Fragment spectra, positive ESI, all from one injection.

{"id": 1, "prec_mz": 932.7892, "z": "1+", "peak_mz": [95.0856, 81.0700, 67.0544, 617.5129, 109.1012, 93.0700, 599.5038, 69.0700, 121.1012, 653.4739], "relInt": [100, 96, 76, 74, 57, 48, 46, 43, 43, 42], "ann": ["C7H11+", "C6H9+", "C5H7+", "C39H69O5+", "C8H13+", "C7H9+", "C39H67O4+", "C5H9+", "", ""]}
ID: Ion formula probably C57H106NO8+. RT = 11.9 min

{"id": 2, "prec_mz": 562.5189, "z": "1+", "peak_mz": [306.2789, 62.0603, 324.2894, 282.2790, 307.2836, 300.2895, 325.2925, 95.0855, 81.0699, 98.0599], "relInt": [100, 31, 28, 11, 10, 3, 3, 3, 2, 2], "ann": ["C20H36NO+", "C2H8NO+", "C20H38NO2+", "C18H36NO+", "", "", "", "", "", ""]}
ID: C36H68NO3+; most likely C36H67NO3 as [M+H]+. No structure assigned. Estimated probability 0.78. RT = 11.3 min.
Possible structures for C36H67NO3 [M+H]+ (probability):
  CCCCCC=CCC=CCCCCCCCC(=O)NCCOC(=O)CCCCCCCCCCCCCCC (in silico): 0.15
  N-hexadecanoyl-N-(2-hydroxyethyl)octadeca-9,12-dienamide, CCCCCC=CCC=CCCCCCCCC(=O)N(CCO)C(=O)CCCCCCCCCCCCCCC: 0.07
  2-(hexadecanoylamino)ethyl (9Z,12Z)-octadeca-9,12-dienoate, CCCCCC=CCC=CCCCCCCCC(=O)OCCNC(=O)CCCCCCCCCCCCCCC: 0.06
  not listed: 0.72

{"id": 3, "prec_mz": 163.0979, "z": "1+", "peak_mz": [122.0713, 163.0978, 123.0793, 82.0526, 81.0448, 54.0342, 136.0870, 140.0819, 95.0604, 121.0635], "relInt": [100, 96, 49, 42, 39, 35, 34, 17, 11, 9], "ann": ["C6H8N3+ (loss of C2H3N)", "C8H11N4+ precursor", "C6H9N3+•", "", "C4H5N2+ (loss of C4H6N2)", "C3H4N+ (loss of C5H7N3)", "C7H10N3+ (loss of HCN)", "", "C5H7N2+ (loss of C3H4N2)", ""]}
ID: The ion is C8H11N4+. Estimated probability 1.00. RT = 11.1 min

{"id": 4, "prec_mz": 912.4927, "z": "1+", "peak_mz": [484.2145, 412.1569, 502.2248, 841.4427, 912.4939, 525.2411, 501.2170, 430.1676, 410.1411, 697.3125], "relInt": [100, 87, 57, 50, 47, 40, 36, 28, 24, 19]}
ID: Unassigned. RT = 11.3 min

{"id": 5, "prec_mz": 167.0928, "z": "1+", "peak_mz": [125.0822, 167.0927, 124.0870, 150.1026, 109.0760, 83.0603, 126.1025, 59.0606, 126.0859, 85.0761], "relInt": [100, 15, 14, 10, 7, 5, 5, 3, 3, 3], "ann": ["C5H9N4+ (loss of C2H2O)", "C7H11N4O+ precursor", "C6H10N3+ (loss of HNCO)", "", "C6H9N2+ (loss of CH2N2O)", "C4H7N2+ (loss of C3H4N2O)", "", "", "", ""]}
ID: C7H11N4O+; most likely C7H10N4O as [M+H]+. No structure assigned. Estimated probability 0.95. RT = 11.4 min.
Possible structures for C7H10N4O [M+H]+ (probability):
  CC(=O)Nc1nc(C)nc(C)n1 (in silico): 0.06
  CC(=O)Nc1nnc(C)c(C)n1 (in silico): 0.05
  N-[6-(methylamino)pyrimidin-4-yl]acetamide, CNc1cc(NC(C)=O)ncn1: 0.04
  not listed: 0.85

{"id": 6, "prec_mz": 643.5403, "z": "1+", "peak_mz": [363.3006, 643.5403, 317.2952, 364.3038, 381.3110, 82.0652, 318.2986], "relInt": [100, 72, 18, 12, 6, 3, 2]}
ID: Unknown. RT = 12.0 min

{"id": 7, "prec_mz": 153.1134, "z": "1+", "peak_mz": [112.0870, 112.0179, 153.1133, 111.0202, 136.0870, 111.0916, 89.0019, 110.0712, 95.0604, 112.0506], "relInt": [100, 96, 73, 56, 37, 36, 28, 25, 23, 21], "ann": ["C5H10N3+ (loss of C2H3N)", "", "C7H13N4+ precursor", "", "C7H10N3+ (loss of NH3)", "C6H11N2+ (loss of CH2N2)", "", "C5H8N3+ (loss of C2H5N)", "C5H7N2+ (loss of C2H6N2)", ""]}
ID: The ion is C7H13N4+. Estimated probability 0.97. RT = 10.9 min

{"id": 8, "prec_mz": 564.5349, "z": "1+", "peak_mz": [282.2792, 308.2947, 62.0603, 300.2896, 326.3053, 309.3011, 283.2858, 327.3087, 301.2931, 95.0856], "relInt": [100, 92, 50, 28, 26, 9, 9, 3, 3, 1], "ann": ["C18H36NO+", "C20H38NO+", "C2H8NO+", "C18H38NO2+", "C20H40NO2+", "", "", "", "", ""]}
ID: C36H70NO3+; most likely C36H69NO3 as [M+H]+. No structure assigned. Estimated probability 0.92. RT = 12.0 min.
Possible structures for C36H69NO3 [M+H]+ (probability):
  N-hexadecanoyl-N-(2-hydroxyethyl)octadec-9-enamide, CCCCCCCCC=CCCCCCCCC(=O)N(CCO)C(=O)CCCCCCCCCCCCCCC: 0.19
  CCCCCCCCC=CCCCCCCCC(=O)NCCOC(=O)CCCCCCCCCCCCCCC (in silico): 0.10
  CCCCCCCCC=CCCCCCCCC(=O)OCCNC(=O)CCCCCCCCCCCCCCC (in silico): 0.07
  not listed: 0.64

{"id": 9, "prec_mz": 663.4536, "z": "1+", "peak_mz": [495.2659, 439.2030, 551.3290, 383.1405, 607.3911, 496.2691, 57.0702, 327.0779, 440.2063, 663.4497], "relInt": [100, 64, 39, 37, 24, 20, 13, 13, 10, 8], "ann": ["C30H40O4P+ (loss of C12H24)", "C26H32O4P+", "C34H48O4P+ (loss of C8H16)", "C22H24O4P+", "C38H56O4P+ (loss of C4H8)", "", "", "C18H16O4P+", "", "C42H64O4P+ precursor"]}
ID: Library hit: Tris(2,4-di-tert-butylphenyl)phosphate; C42H63O4P; [M+H]+; CC(C)(C)c1ccc(OP(=O)(Oc2ccc(C(C)(C)C)cc2C(C)(C)C)Oc2ccc(C(C)(C)C)cc2C(C)(C)C)c(C(C)(C)C)c1. RT = 11.1 min

{"id": 10, "prec_mz": 140.0819, "z": "1+", "peak_mz": [98.0713, 140.0818, 122.0713, 99.0553, 58.0290, 123.0916, 97.0761, 56.0498, 99.0917, 95.0603], "relInt": [100, 90, 60, 27, 19, 11, 10, 8, 8, 6], "ann": ["C4H8N3+ (loss of C2H2O)", "C6H10N3O+ precursor", "C6H8N3+ (loss of H2O)", "C4H7N2O+ (loss of C2H3N)", "C2H4NO+ (loss of C4H6N2)", "", "C5H9N2+ (loss of HNCO)", "C3H6N+ (loss of C3H4N2O)", "", "C5H7N2+ (loss of CH3NO)"]}
ID: The ion is C6H10N3O+. Estimated probability 0.99. RT = 10.9 min

{"id": 11, "prec_mz": 904.7626, "z": "1+", "peak_mz": [81.0699, 95.0856, 575.5029, 67.0544, 109.1012, 277.2161, 613.4816, 93.0700, 71.0856, 589.4837], "relInt": [100, 95, 95, 71, 62, 55, 54, 46, 43, 41], "ann": ["C6H9+", "C7H11+", "C37H67O4+", "C5H7+", "C8H13+", "C18H29O2+", "", "C7H9+", "C5H11+", "C37H65O5+"]}
ID: Ion formula probably C55H102NO8+. RT = 11.9 min

{"id": 12, "prec_mz": 586.5190, "z": "1+", "peak_mz": [306.2790, 62.0603, 324.2895, 307.2840, 95.0855, 81.0699, 325.2924, 586.5192, 67.0543, 109.1011], "relInt": [100, 36, 24, 10, 3, 3, 3, 2, 2, 2], "ann": ["C20H36NO+", "C2H8NO+", "C20H38NO2+", "", "", "", "", "C38H68NO3+ precursor", "", ""]}
ID: C38H68NO3+; most likely C38H67NO3 as [M+H]+. No structure assigned. Estimated probability 0.92. RT = 10.8 min.
Possible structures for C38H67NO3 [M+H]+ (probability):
  CCCCCC=CCC=CCCCCCCCC(=O)NCCOC(=O)CCCCCCCC=CCC=CCCCCC (in silico): 0.17
  CCCCCC=CCC=CCCCCCCCC(=O)N(CCO)C(=O)CCCCCCCC=CCC=CCCCCC: 0.14
  not listed: 0.69

{"id": 13, "prec_mz": 575.5034, "z": "1+", "peak_mz": [575.5029, 81.0700, 95.0856, 67.0544, 57.0702, 71.0856, 109.1013, 85.1012, 262.2532, 83.0856], "relInt": [100, 64, 64, 46, 36, 34, 29, 24, 23, 21], "ann": ["C37H67O4+ precursor", "C6H9+", "C7H11+", "C5H7+", "C4H9+", "C5H11+", "C8H13+", "C6H13+", "", "C6H11+"]}
ID: The ion is C37H67O4+. Estimated probability 1.00. RT = 12.0 min

{"id": 14, "prec_mz": 601.5193, "z": "1+", "peak_mz": [601.5195, 81.0700, 95.0856, 67.0544, 69.0700, 109.1012, 83.0855, 121.1012, 97.1013, 93.0699], "relInt": [100, 63, 61, 48, 33, 31, 30, 21, 17, 17], "ann": ["C39H69O4+ precursor", "C6H9+", "C7H11+", "C5H7+", "C5H9+", "C8H13+", "C6H11+", "", "C7H13+", "C7H9+"]}
ID: C39H69O4+; most likely C39H70O5 as [M+H-H2O]+. No structure assigned. Class: Glycerolipids. Estimated probability 0.91. RT = 11.5 min

{"id": 15, "prec_mz": 654.6033, "z": "1+", "peak_mz": [60.0447, 636.5916, 262.2530, 280.2633, 637.5947, 298.2741, 618.5808, 81.0700, 95.0856, 69.0699], "relInt": [100, 86, 68, 56, 27, 22, 17, 16, 13, 13], "ann": ["C2H6NO+", "C40H78NO4+ (loss of H2O)", "C18H32N+", "C18H34NO+", "", "C18H36NO2+", "C40H76NO3+ (loss of 2 H2O)", "C6H9+", "C7H11+", "C5H9+"]}
ID: C40H80NO5+; most likely C40H79NO5 as [M+H]+. No structure assigned. Estimated probability 0.99. RT = 11.9 min

{"id": 16, "prec_mz": 383.3671, "z": "1+", "peak_mz": [383.3671, 147.1168, 161.1324, 95.0855, 135.1168, 109.1012, 81.0699, 175.1481, 149.1325, 97.1012], "relInt": [100, 41, 40, 28, 27, 26, 24, 18, 17, 14], "ann": ["C28H47+ precursor", "C11H15+", "C12H17+", "C7H11+", "C10H15+", "C8H13+", "C6H9+", "C13H19+", "C11H17+", "C7H13+"]}
ID: The ion is C28H47+. Class: Steroids and steroid derivatives. Estimated probability 1.00. RT = 10.8 min

{"id": 17, "prec_mz": 740.5222, "z": "1+", "peak_mz": [306.2792, 599.5035, 81.0700, 95.0856, 67.0544, 109.1013, 337.2737, 120.9662, 600.5071, 433.2322], "relInt": [100, 67, 40, 33, 32, 23, 23, 18, 18, 16], "ann": ["C20H36NO+", "C39H67O4+ (loss of C2H8NO4P)", "C6H9+", "C7H11+", "C5H7+", "C8H13+", "C21H37O3+", "", "", ""]}
ID: phosphatidylethanolamine; PE 36:4; C41H74NO8P; [M+H]+. Only the total of carbons and double bonds is known. RT = 12.0 min

{"id": 18, "prec_mz": 324.2896, "z": "1+", "peak_mz": [62.0603, 324.2892, 95.0856, 81.0699, 67.0544, 109.1013, 306.2802, 284.2942, 69.0700, 83.0857], "relInt": [100, 16, 12, 10, 7, 7, 6, 6, 5, 4], "ann": ["C2H8NO+", "C20H38NO2+ precursor", "C7H11+", "C6H9+", "C5H7+", "C8H13+", "C20H36NO+ (loss of H2O)", "", "C5H9+", "C6H11+"]}
ID: Lipid NAE 18:2 (C20H37NO2, [M+H]+); chains and positions are not fixed. Estimated probability 0.97. RT = 11.8 min

{"id": 19, "prec_mz": 167.1291, "z": "1+", "peak_mz": [125.0822, 167.1290, 124.0870, 150.1025, 109.0760, 126.1024, 83.0604, 126.0859, 59.0606, 85.0760], "relInt": [100, 13, 12, 11, 6, 5, 4, 4, 3, 3], "ann": ["C5H9N4+ (loss of C3H6)", "C8H15N4+ precursor", "C6H10N3+ (loss of C2H5N)", "C8H12N3+ (loss of NH3)", "C6H9N2+ (loss of C2H6N2)", "C6H12N3+ (loss of C2H3N)", "C4H7N2+ (loss of C4H8N2)", "", "", ""]}
ID: The ion is C8H15N4+. Estimated probability 1.00. RT = 10.8 min

{"id": 20, "prec_mz": 179.0928, "z": "1+", "peak_mz": [137.0822, 179.0929, 138.1022, 97.0397, 95.0603, 56.0134, 120.0445, 136.0871, 138.0662, 97.0760], "relInt": [100, 41, 21, 20, 16, 15, 14, 13, 11, 10], "ann": ["C6H9N4+ (loss of C2H2O)", "C8H11N4O+ precursor", "", "C4H5N2O+ (loss of C4H6N2)", "C5H7N2+ (loss of C3H4N2O)", "C2H2NO+ (loss of C6H9N3)", "C7H6NO+ (loss of CH5N3)", "C7H10N3+ (loss of HNCO)", "C6H8N3O+ (loss of C2H3N)", "C5H9N2+ (loss of C3H2N2O)"]}
ID: The ion is C8H11N4O+. Estimated probability 0.97. RT = 10.8 min

{"id": 21, "prec_mz": 654.5660, "z": "1+", "peak_mz": [339.2892, 95.0855, 81.0699, 601.5181, 83.0856, 619.5287, 69.0700, 109.1012, 97.1013, 67.0544], "relInt": [100, 45, 42, 35, 35, 34, 33, 33, 28, 25], "ann": ["C21H39O3+", "C7H11+", "C6H9+", "C39H69O4+ (loss of 2 H2O + NH3)", "C6H11+", "C39H71O5+ (loss of H2O + NH3)", "C5H9+", "C8H13+", "C7H13+", "C5H7+"]}
ID: The ion is C39H76NO6+. Estimated probability 0.96. RT = 10.9 min

{"id": 22, "prec_mz": 116.1071, "z": "1+", "peak_mz": [116.1070, 57.0702, 70.0652, 98.0965, 72.0809, 75.0553, 58.0654, 73.0761, 85.0396, 60.0447], "relInt": [100, 21, 18, 13, 10, 9, 9, 8, 6, 6], "ann": ["C6H14NO+ precursor", "C4H9+ (loss of C2H5NO)", "C4H8N+ (loss of C2H6O)", "C6H12N+ (loss of H2O)", "C4H10N+ (loss of C2H4O)", "", "C3H8N+ (loss of C3H6O)", "", "", "C2H6NO+ (loss of C4H8)"]}
ID: The ion is C6H14NO+. Estimated probability 1.00. RT = 11.9 min

{"id": 23, "prec_mz": 175.0980, "z": "1+", "peak_mz": [134.0714, 135.0794, 175.0981, 133.0637, 82.0526, 135.0669, 93.0448, 111.0553, 95.0605, 148.0869], "relInt": [100, 100, 91, 34, 30, 24, 18, 15, 13, 13], "ann": ["C7H8N3+ (loss of C2H3N)", "C7H9N3+•", "C9H11N4+ precursor", "C7H7N3+•", "", "C6H7N4+ (loss of C3H4)", "C5H5N2+ (loss of C4H6N2)", "", "C5H7N2+ (loss of C4H4N2)", "C8H10N3+ (loss of HCN)"]}
ID: The ion is C9H11N4+. Estimated probability 0.99. RT = 11.8 min

{"id": 24, "prec_mz": 124.0869, "z": "1+", "peak_mz": [124.0869, 83.0603, 81.0448, 82.0525, 107.0604, 97.0762, 82.0652, 56.0498, 54.0342, 96.0683], "relInt": [100, 18, 11, 8, 3, 2, 2, 2, 2, 1], "ann": ["C6H10N3+ precursor", "C4H7N2+ (loss of C2H3N)", "C4H5N2+ (loss of C2H5N)", "", "C6H7N2+ (loss of NH3)", "C5H9N2+ (loss of HCN)", "C5H8N+ (loss of CH2N2)", "C3H6N+ (loss of C3H4N2)", "C3H4N+ (loss of C3H6N2)", ""]}
ID: The ion is C6H10N3+. Estimated probability 1.00. RT = 10.8 min

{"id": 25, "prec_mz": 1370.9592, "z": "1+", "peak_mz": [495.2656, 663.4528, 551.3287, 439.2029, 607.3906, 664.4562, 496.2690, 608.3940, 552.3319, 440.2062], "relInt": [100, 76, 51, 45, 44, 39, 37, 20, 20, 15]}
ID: No annotation. RT = 11.2 min

{"id": 26, "prec_mz": 400.2481, "z": "1+", "peak_mz": [201.1638, 400.2467, 196.0970, 145.1015, 73.0285, 107.0856, 105.0702, 57.0703, 81.0699, 178.0867], "relInt": [100, 42, 41, 33, 28, 25, 25, 24, 22, 20], "ann": ["C15H21+ (loss of C9H13NO4)", "C24H34NO4+ precursor", "C10H14NO3+", "C11H13+", "C3H5O2+", "C8H11+", "C8H9+", "C4H9+", "C6H9+", "C10H12NO2+"]}
ID: C24H34NO4+; most likely C24H33NO4 as [M+H]+. No structure assigned. Estimated probability 0.85. RT = 11.7 min.
Possible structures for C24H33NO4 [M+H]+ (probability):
  CC=CC=CC1C=CC2CC(C)CCC2C1(C)C(=O)C1C(=O)NC(C(C)O)C1=O: 0.30
  CC=CC=CC1C=CC2CC(C)CCC2C1(C)C(O)=C1C(=O)C(CO)N(C)C1=O: 0.20
  not listed: 0.50

{"id": 27, "prec_mz": 594.3865, "z": "1+", "peak_mz": [194.1176, 114.0550, 594.3868, 481.3020, 453.3070, 157.0971, 439.2916, 58.0655, 467.2868, 271.1653], "relInt": [100, 65, 52, 51, 49, 38, 27, 24, 21, 16], "ann": ["C11H16NO2+", "C5H8NO2+", "C30H52N5O7+ precursor", "C24H41N4O6+ (loss of C6H11NO)", "C23H41N4O5+ (loss of C7H11NO2)", "C7H13N2O2+", "C22H39N4O5+ (loss of C8H13NO2)", "C3H8N+", "C23H39N4O6+ (loss of C7H13NO)", "C13H23N2O4+"]}
ID: C30H52N5O7+; most likely C30H51N5O7 as [M+H]+. No structure assigned. Estimated probability 0.98. RT = 11.5 min.
Possible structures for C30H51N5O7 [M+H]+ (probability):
  Destruxin B, CCC(C)C1N=C(O)C2CCCN2C(=O)C(CC(C)C)OC(=O)CCN=C(O)C(C)N(C)C(=O)C(C(C)C)N(C)C1=O: 0.10
  Bursaphelocide-B, CCC(C)C1N=C(O)C2CCCN2C(=O)C(C(C)CC)OC(=O)CCN=C(O)C(C)N(C)C(=O)C(C(C)C)N(C)C1=O: 0.05
  not listed: 0.85

{"id": 28, "prec_mz": 538.5195, "z": "1+", "peak_mz": [282.2791, 62.0603, 300.2896, 283.2861, 301.2928, 71.0856], "relInt": [100, 26, 23, 8, 2, 1], "ann": ["C18H36NO+", "C2H8NO+", "C18H38NO2+", "", "", ""]}
ID: C34H68NO3+; most likely C34H67NO3 as [M+H]+. No structure assigned. Class: Fatty Acyls. Estimated probability 0.96. RT = 12.0 min.
Possible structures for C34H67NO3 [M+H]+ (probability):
  2-(hexadecanoylamino)ethyl hexadecanoate, CCCCCCCCCCCCCCCC(=O)NCCOC(=O)CCCCCCCCCCCCCCC: 0.16
  N-hexadecanoyl-N-(2-hydroxyethyl)hexadecanamide, CCCCCCCCCCCCCCCC(=O)N(CCO)C(=O)CCCCCCCCCCCCCCC: 0.16
  2-(2-heptylnonanoylamino)ethyl 2-hexyldecanoate, CCCCCCCCC(CCCCCC)C(=O)OCCNC(=O)C(CCCCCCC)CCCCCCC: 0.04
  not listed: 0.64

{"id": 29, "prec_mz": 324.2899, "z": "1+", "peak_mz": [62.0603, 324.2898, 95.0856, 81.0699, 109.1011, 69.0700, 67.0544, 284.2947, 83.0856, 71.0857], "relInt": [100, 20, 11, 10, 6, 6, 5, 5, 5, 4], "ann": ["C2H8NO+", "C20H38NO2+ precursor", "C7H11+", "C6H9+", "C8H13+", "C5H9+", "C5H7+", "", "C6H11+", "C5H11+"]}
ID: Lipid NAE 18:2 (C20H37NO2, [M+H]+); chains and positions are not fixed. Estimated probability 0.97. RT = 11.1 min

{"id": 30, "prec_mz": 128.1182, "z": "1+", "peak_mz": [111.0917, 128.1181, 70.0652, 85.0760, 59.0606, 112.0949, 84.0808, 83.0604, 58.0654, 60.0446], "relInt": [100, 24, 20, 8, 6, 5, 4, 3, 3, 3], "ann": ["C6H11N2+ (loss of NH3)", "C6H14N3+ precursor", "C4H8N+ (loss of C2H6N2)", "C4H9N2+ (loss of C2H5N)", "C2H7N2+ (loss of C4H7N)", "", "", "", "", ""]}
ID: The ion is C6H14N3+. Estimated probability 1.00. RT = 10.9 min.
Possible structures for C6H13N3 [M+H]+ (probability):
  2-(2-methyl-4,5-dihydroimidazol-1-yl)ethanamine, CC1=NCCN1CCN: 0.10
  not listed: 0.90

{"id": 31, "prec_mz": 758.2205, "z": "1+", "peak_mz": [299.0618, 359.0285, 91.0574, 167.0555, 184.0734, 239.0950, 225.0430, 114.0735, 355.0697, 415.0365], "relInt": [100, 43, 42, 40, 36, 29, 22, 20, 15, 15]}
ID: Not annotated. RT = 11.0 min

{"id": 32, "prec_mz": 574.4825, "z": "1+", "peak_mz": [81.0699, 95.0855, 279.2317, 109.1012, 67.0543, 123.1168, 276.2684, 69.0699, 83.0855, 137.1324], "relInt": [100, 95, 69, 68, 65, 49, 31, 26, 24, 23], "ann": ["C6H9+", "C7H11+", "C18H31O2+", "C8H13+", "C5H7+", "", "C19H34N+", "C5H9+", "C6H11+", "C10H17+"]}
ID: The ion is C36H64NO4+. Estimated probability 0.97. RT = 10.9 min

{"id": 33, "prec_mz": 136.0871, "z": "1+", "peak_mz": [136.0870, 95.0605, 109.0761, 96.0683, 68.0496, 127.0389, 96.0557, 134.0714, 110.0714, 93.0449], "relInt": [100, 25, 24, 16, 10, 8, 6, 5, 5, 5], "ann": ["C7H10N3+ precursor", "C5H7N2+ (loss of C2H3N)", "C6H9N2+ (loss of HCN)", "", "C4H6N+ (loss of C3H4N2)", "", "C4H6N3+ (loss of C3H4)", "", "C5H8N3+ (loss of C2H2)", "C5H5N2+ (loss of C2H5N)"]}
ID: The ion is C7H10N3+. Estimated probability 1.00. RT = 11.2 min

{"id": 34, "prec_mz": 153.1135, "z": "1+", "peak_mz": [112.0870, 112.0180, 153.1134, 111.0203, 136.0870, 111.0918, 95.0604, 110.0714, 112.0506, 89.0020], "relInt": [100, 90, 65, 53, 37, 31, 24, 21, 20, 19], "ann": ["C5H10N3+ (loss of C2H3N)", "", "C7H13N4+ precursor", "", "C7H10N3+ (loss of NH3)", "C6H11N2+ (loss of CH2N2)", "C5H7N2+ (loss of C2H6N2)", "C5H8N3+ (loss of C2H5N)", "", ""]}
ID: The ion is C7H13N4+. Estimated probability 0.97. RT = 11.7 min

{"id": 35, "prec_mz": 202.1088, "z": "1+", "peak_mz": [161.0822, 202.1087, 120.0557, 179.0928, 160.0747, 162.0901, 138.0663, 134.0714, 79.0291, 144.0808], "relInt": [100, 39, 20, 12, 11, 5, 5, 5, 4, 4], "ann": ["C8H9N4+ (loss of C2H3N)", "C10H12N5+ precursor", "C6H6N3+ (loss of C4H6N2)", "", "C8H8N4+•", "", "", "C7H8N3+ (loss of C3H4N2)", "C4H3N2+ (loss of C6H9N3)", ""]}
ID: The ion is C10H12N5+. Estimated probability 0.99. RT = 11.1 min

{"id": 36, "prec_mz": 243.1353, "z": "1+", "peak_mz": [202.1088, 220.1195, 161.0822, 243.1361, 179.0929, 203.1135, 226.1801, 120.0558, 178.9601, 201.9757], "relInt": [100, 74, 55, 32, 21, 7, 5, 5, 5, 4], "ann": ["C10H12N5+ (loss of C2H3N)", "", "C8H9N4+ (loss of C4H6N2)", "C12H15N6+ precursor", "", "", "", "C6H6N3+ (loss of C6H9N3)", "", ""]}
ID: The ion is C12H15N6+. This ion alone may not settle the call. Estimated probability 0.97. RT = 11.9 min

{"id": 37, "prec_mz": 588.5348, "z": "1+", "peak_mz": [306.2789, 62.0603, 308.2945, 324.2894, 326.3051, 307.2840, 309.3019, 95.0855, 325.2927, 81.0699], "relInt": [100, 39, 33, 26, 10, 9, 3, 3, 3, 3], "ann": ["C20H36NO+", "C2H8NO+", "C20H38NO+", "C20H38NO2+", "C20H40NO2+", "", "", "", "", ""]}
ID: C38H70NO3+; most likely C38H69NO3 as [M+H]+. No structure assigned. Class: Fatty Acyls. Estimated probability 0.92. RT = 11.3 min.
Possible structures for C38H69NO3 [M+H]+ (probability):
  CCCCCC=CCC=CCCCCCCCC(=O)NCCOC(=O)CCCCCCCC=CCCCCCCCC (in silico): 0.19
  not listed: 0.81

{"id": 38, "prec_mz": 575.5034, "z": "1+", "peak_mz": [575.5029, 95.0855, 81.0699, 67.0544, 57.0702, 71.0856, 109.1012, 83.0856, 85.1012, 69.0700], "relInt": [100, 61, 53, 41, 36, 32, 32, 23, 22, 19], "ann": ["C37H67O4+ precursor", "C7H11+", "C6H9+", "C5H7+", "C4H9+", "C5H11+", "C8H13+", "C6H11+", "C6H13+", "C5H9+"]}
ID: C37H67O4+; most likely C37H68O5 as [M+H-H2O]+. No structure assigned. Class: Glycerolipids. Estimated probability 0.95. RT = 11.4 min

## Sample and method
Source: Alternaria
Instrument: Q Exactive
This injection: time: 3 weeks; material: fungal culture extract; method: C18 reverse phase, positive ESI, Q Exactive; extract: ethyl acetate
Title: Chemical and Genetic Fungal Diversity
Accession: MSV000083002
